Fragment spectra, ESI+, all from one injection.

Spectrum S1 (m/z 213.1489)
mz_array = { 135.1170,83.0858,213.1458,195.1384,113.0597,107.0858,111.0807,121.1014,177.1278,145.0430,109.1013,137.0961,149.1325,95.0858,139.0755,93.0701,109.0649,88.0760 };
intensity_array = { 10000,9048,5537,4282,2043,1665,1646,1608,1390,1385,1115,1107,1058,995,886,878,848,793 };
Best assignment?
No annotation. Eluted at 8.7 min.

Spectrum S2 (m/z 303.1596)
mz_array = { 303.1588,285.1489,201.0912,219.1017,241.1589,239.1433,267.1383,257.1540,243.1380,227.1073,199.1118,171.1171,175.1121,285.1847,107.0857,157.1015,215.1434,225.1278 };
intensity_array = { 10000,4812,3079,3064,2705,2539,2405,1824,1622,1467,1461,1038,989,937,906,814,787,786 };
ion = ["C18H23O4+ (precursor)","C18H21O3+","C13H13O2+","C13H15O3+","C17H21O+","C17H19O+","C18H19O2+","C17H21O2+","C16H19O2+","C15H15O2+","C14H15O+","C13H15+","C12H15O+","","C8H11+","C12H13+","C15H19O+","C16H17O+"]
What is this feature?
Composition C18H23O4+; not identified further. Eluted at 8.7 min.

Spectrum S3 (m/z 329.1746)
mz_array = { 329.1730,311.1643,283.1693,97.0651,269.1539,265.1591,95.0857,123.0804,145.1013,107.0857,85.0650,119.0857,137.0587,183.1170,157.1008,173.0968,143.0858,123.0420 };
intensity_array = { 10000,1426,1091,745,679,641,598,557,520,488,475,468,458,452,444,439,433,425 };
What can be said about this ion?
Unassigned. Eluted at 8.7 min.

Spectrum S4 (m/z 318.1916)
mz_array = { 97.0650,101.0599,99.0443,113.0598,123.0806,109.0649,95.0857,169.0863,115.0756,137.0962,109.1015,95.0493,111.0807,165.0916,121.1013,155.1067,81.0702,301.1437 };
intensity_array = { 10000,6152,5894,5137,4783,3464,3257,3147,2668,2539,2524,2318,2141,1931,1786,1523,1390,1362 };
ion = ["C6H9O+","C5H9O2+","C5H7O2+","C6H9O2+","","C7H9O+","C7H11+","C9H13O3+","C6H11O2+","C9H13O+","C8H13+","C6H7O+","C7H11O+","C10H13O2+","C9H13+","C9H15O2+","C6H9+",""]
What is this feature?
Ion C15H28NO6+, likely [M+NH4]+ of C15H24O6; structure open. Eluted at 8.7 min.

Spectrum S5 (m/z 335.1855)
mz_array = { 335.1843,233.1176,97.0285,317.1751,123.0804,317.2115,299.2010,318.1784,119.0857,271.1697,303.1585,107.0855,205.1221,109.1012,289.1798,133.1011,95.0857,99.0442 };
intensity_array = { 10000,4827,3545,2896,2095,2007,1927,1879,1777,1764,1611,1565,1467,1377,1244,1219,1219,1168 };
ion = ["C19H27O5+ (precursor)","C14H17O3+","C5H5O2+","C19H25O4+","","","","","C9H11+","C18H23O2+","C18H23O4+","C8H11+","C13H17O2+","C8H13+","C18H25O3+","C10H13+","C7H11+","C5H7O2+"]
Identity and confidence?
Composition C19H27O5+; not identified further. Eluted at 8.7 min.

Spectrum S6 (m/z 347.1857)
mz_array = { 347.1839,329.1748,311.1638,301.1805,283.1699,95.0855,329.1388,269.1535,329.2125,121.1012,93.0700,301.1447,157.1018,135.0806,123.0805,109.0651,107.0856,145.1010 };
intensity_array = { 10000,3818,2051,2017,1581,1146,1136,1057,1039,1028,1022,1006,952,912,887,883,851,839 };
ion = ["C20H27O5+ (precursor)","C20H25O4+","C20H23O3+","C19H25O3+","C19H23O2+","C7H11+","","C18H21O2+","","C9H13+","C7H9+","C18H21O4+","C12H13+","C9H11O+","","C7H9O+","C8H11+","C11H13+"]
What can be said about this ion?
Composition C20H27O5+; not identified further. Eluted at 8.7 min.

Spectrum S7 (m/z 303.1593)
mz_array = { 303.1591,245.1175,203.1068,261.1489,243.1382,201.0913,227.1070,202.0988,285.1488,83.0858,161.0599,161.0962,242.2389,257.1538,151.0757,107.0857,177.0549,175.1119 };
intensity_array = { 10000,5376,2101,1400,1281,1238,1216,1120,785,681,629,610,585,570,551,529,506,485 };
ion = ["C18H23O4+ (precursor)","C15H17O3+","C13H15O2+","C16H21O3+","C16H19O2+","C13H13O2+","C15H15O2+","C13H14O2+•","C18H21O3+","C6H11+","C10H9O2+","C11H13O+","","C17H21O2+","C9H11O2+","C8H11+","C10H9O3+","C12H15O+"]
Best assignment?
Composition C18H23O4+; not identified further. Eluted at 8.8 min.

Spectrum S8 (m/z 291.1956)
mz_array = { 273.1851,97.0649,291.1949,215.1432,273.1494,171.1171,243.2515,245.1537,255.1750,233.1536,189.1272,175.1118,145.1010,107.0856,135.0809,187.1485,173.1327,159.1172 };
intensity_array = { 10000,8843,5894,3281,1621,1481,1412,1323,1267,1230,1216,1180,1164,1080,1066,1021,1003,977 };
ion = ["C18H25O2+","C6H9O+","C18H27O3+ (precursor)","C15H19O+","","C13H15+","","","C18H23O+","","C13H17O+","C12H15O+","C11H13+","C8H11+","C9H11O+","","C13H17+","C12H15+"]
Best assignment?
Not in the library, but it fragments like medrysone (CC(=O)C1CCC2C3CC(C)=C4CC(=O)CCC4(C)C3C(O)CC12C) offset by -54.0470 = -C4H6. So [M+H]+ of C18H26O3. Treat the relationship as a lead only. Eluted at 8.9 min.

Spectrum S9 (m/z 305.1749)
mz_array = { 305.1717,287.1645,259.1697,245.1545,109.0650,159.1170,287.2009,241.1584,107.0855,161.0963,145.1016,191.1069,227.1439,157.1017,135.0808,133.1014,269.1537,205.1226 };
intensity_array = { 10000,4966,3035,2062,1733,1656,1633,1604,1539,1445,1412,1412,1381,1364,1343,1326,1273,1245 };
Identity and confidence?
No confident match or formula. Eluted at 8.9 min.

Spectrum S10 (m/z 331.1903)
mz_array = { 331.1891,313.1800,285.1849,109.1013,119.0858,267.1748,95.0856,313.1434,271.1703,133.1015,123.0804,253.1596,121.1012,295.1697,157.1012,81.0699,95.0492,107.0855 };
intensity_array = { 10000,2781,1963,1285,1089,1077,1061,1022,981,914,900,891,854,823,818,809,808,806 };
ion = ["C20H27O4+ (precursor)","C20H25O3+","C19H25O2+","C8H13+","C9H11+","C19H23O+","C7H11+","","C18H23O2+","C10H13+","","C18H21O+","C9H13+","C20H23O2+","C12H13+","C6H9+","C6H7O+","C8H11+"]
Annotation?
Composition C20H27O4+; not identified further. Eluted at 8.9 min.

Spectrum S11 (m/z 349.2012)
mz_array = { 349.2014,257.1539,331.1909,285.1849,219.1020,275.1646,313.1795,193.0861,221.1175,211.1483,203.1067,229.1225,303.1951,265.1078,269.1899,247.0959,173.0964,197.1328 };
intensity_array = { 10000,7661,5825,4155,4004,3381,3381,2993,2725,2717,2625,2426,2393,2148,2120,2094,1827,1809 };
ion = ["C20H29O5+ (precursor)","C17H21O2+","C20H27O4+","C19H25O2+","C13H15O3+","C17H23O3+","C20H25O3+","C11H13O3+","C13H17O3+","C16H19+","C13H15O2+","C15H17O2+","C19H27O3+","C14H17O5+","C19H25O+","C14H15O4+","C12H13O+","C15H17+"]
What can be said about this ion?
Composition C20H29O5+; not identified further. Eluted at 8.9 min.

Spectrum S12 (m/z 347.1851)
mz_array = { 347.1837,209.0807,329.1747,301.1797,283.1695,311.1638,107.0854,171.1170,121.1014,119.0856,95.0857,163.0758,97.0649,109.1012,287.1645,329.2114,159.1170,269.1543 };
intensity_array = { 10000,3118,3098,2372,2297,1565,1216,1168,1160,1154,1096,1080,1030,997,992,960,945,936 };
ion = ["C20H27O5+ (precursor)","C11H13O4+","C20H25O4+","C19H25O3+","C19H23O2+","C20H23O3+","C8H11+","C13H15+","C9H13+","C9H11+","C7H11+","C10H11O2+","C6H9O+","C8H13+","C18H23O3+","","C12H15+","C18H21O2+"]
Best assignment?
Composition C20H27O5+; not identified further. Eluted at 8.9 min.

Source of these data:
Source given for the study: environmental samples
MS platform: Q Exactive
Preparation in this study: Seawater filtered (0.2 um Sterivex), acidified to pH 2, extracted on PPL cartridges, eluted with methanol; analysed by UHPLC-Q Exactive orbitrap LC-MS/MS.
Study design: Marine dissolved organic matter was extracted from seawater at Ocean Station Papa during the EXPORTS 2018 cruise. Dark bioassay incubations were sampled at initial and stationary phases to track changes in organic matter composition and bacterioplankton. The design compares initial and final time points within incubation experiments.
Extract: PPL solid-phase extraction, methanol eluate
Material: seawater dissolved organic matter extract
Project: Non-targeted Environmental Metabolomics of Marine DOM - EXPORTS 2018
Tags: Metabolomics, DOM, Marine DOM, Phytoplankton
